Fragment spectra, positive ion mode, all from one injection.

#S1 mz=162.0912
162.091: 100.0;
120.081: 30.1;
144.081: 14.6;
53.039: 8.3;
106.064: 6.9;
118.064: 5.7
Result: Ion formula C10H12NO+; adduct and structure open. Elutes at 1.0 min.
Annotated peaks: 53.039 = C4H5+ | 106.064 = C7H8N+ loss of C3H4O | 120.081 = C8H10N+ loss of C2H2O | 144.081 = C10H10N+ loss of H2O | 162.091 = C10H12NO+ (precursor)

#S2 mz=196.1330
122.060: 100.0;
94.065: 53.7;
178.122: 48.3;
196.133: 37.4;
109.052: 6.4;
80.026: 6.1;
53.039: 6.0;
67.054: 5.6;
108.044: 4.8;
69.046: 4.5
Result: Ion formula C11H18NO2+; adduct and structure open. Elutes at 1.0 min.
Annotated peaks: 53.039 = C4H5+ | 67.054 = C5H7+ | 94.065 = C6H8N+ | 108.044 = C6H6NO+ loss of C5H12O | 122.060 = C7H8NO+ loss of C4H10O | 178.122 = C11H16NO+ loss of H2O | 196.133 = C11H18NO2+ (precursor)

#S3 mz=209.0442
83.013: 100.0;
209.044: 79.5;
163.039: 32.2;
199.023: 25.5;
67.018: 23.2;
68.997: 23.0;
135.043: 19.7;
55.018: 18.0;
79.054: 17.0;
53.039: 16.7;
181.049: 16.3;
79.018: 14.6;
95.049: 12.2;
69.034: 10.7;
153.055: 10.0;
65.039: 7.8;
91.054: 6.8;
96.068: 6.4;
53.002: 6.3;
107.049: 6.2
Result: Ion formula C10H9O5+; adduct and structure open. Elutes at 1.0 min.
Annotated peaks: 53.002 = C3HO+ | 53.039 = C4H5+ | 55.018 = C3H3O+ | 65.039 = C5H5+ | 67.018 = C4H3O+ | 68.997 = C3HO2+ | 69.034 = C4H5O+ | 79.018 = C5H3O+ | 79.054 = C6H7+ | 83.013 = C4H3O2+ | 91.054 = C7H7+ | 95.049 = C6H7O+ | 107.049 = C7H7O+ | 135.043 = C8H7O2+ loss of C2H2O3 | 153.055 = C8H9O3+ loss of C2O2 | 163.039 = C9H7O3+ loss of CH2O2 | 181.049 = C9H9O4+ loss of CO | 209.044 = C10H9O5+ (precursor)

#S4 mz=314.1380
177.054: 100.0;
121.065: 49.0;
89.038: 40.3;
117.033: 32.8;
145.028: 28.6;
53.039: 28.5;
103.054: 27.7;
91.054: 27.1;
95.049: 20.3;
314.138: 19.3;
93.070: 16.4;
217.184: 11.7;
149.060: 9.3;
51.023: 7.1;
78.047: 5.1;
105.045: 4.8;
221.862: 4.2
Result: Neutral formula C18H19NO4 ([M+H]+); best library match feruloyltyramine, SMILES c1cc(CCNC(=O)C=Cc2ccc(O)c(OC)c2)ccc1O. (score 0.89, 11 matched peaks). Elutes at 1.0 min.
Annotated peaks: 53.039 = C4H5+ | 89.038 = C7H5+ | 91.054 = C7H7+ benzyl/tropylium | 93.070 = C7H9+ | 95.049 = C6H7O+ from *c1ccc(O)cc1 | 103.054 = C8H7+ | 117.033 = C8H5O+ | 121.065 = C8H9O+ from *CCc1ccc(O)cc1 | 145.028 = C9H5O2+ | 149.060 = C9H9O2+ from *C=Cc1ccc(O)c(OC)c1 | 177.054 = C10H9O3+ feruloyl acylium | 314.138 = C18H20NO4+ (precursor)

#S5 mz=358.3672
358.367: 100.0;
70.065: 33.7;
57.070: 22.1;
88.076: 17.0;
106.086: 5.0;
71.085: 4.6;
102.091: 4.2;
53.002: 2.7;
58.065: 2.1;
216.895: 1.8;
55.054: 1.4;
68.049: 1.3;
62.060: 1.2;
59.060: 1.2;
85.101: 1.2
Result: Ion formula C22H48NO2+; adduct and structure open. Elutes at 1.0 min.
Annotated peaks: 55.054 = C4H7+ | 57.070 = C4H9+ | 71.085 = C5H11+ | 358.367 = C22H48NO2+ (precursor)

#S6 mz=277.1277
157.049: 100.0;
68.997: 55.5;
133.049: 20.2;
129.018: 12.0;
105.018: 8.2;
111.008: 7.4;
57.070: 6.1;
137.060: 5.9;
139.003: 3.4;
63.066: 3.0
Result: Level 2: Triethyl citrate | C12H20O7 | [M+H]+ | CCOC(=O)CC(O)(CC(=O)OCC)C(=O)OCC. (Organic acids and derivatives / Carboxylic acids and derivatives). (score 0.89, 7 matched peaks). Elutes at 0.9 min.
Annotated peaks: 68.997 = C3HO2+ | 105.018 = C3H5O4+ | 111.008 = C5H3O3+ | 129.018 = C5H5O4+ | 133.049 = C5H9O4+ | 157.049 = C7H9O4+

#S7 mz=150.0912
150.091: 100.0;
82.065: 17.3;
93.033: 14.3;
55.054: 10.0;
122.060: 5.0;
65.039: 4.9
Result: Ion C9H12NO+, likely [M+H]+ of C9H11NO; structure open. Elutes at 1.0 min.
Possible structures (probability): 1,6,9,9a-tetrahydroquinolizin-4-one, O=C1C=CCC2CC=CCN12 as [M+H]+: 0.11 | Ecgonidine, CN1C2CC=C(C(=O)O)C1CC2 as [M+H-H2O]+: 0.06 | not listed: 0.83
Annotated peaks: 55.054 = C4H7+ loss of C5H5NO | 65.039 = C5H5+ loss of C4H7NO | 82.065 = C5H8N+ loss of C4H4O | 93.033 = C6H5O+ loss of C3H7N | 122.060 = C7H8NO+ loss of C2H4 | 150.091 = C9H12NO+ (precursor)

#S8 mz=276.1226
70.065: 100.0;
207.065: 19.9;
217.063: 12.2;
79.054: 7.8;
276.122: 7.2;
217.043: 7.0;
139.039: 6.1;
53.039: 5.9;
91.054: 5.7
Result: Ion formula C15H18NO4+; adduct and structure open. Elutes at 1.1 min.
Annotated peaks: 53.039 = C4H5+ | 70.065 = C4H8N+ | 79.054 = C6H7+ | 91.054 = C7H7+ | 139.039 = C7H7O3+ | 207.065 = C11H11O4+ loss of C4H7N | 276.122 = C15H18NO4+ (precursor)

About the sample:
Acquired on: Q Exactive
Method: positive mode, MS2
Run type: pooled QC
Project: "BeerOmics" Cold Spring Harbor metabolomics course
Tags: beeromics, beer
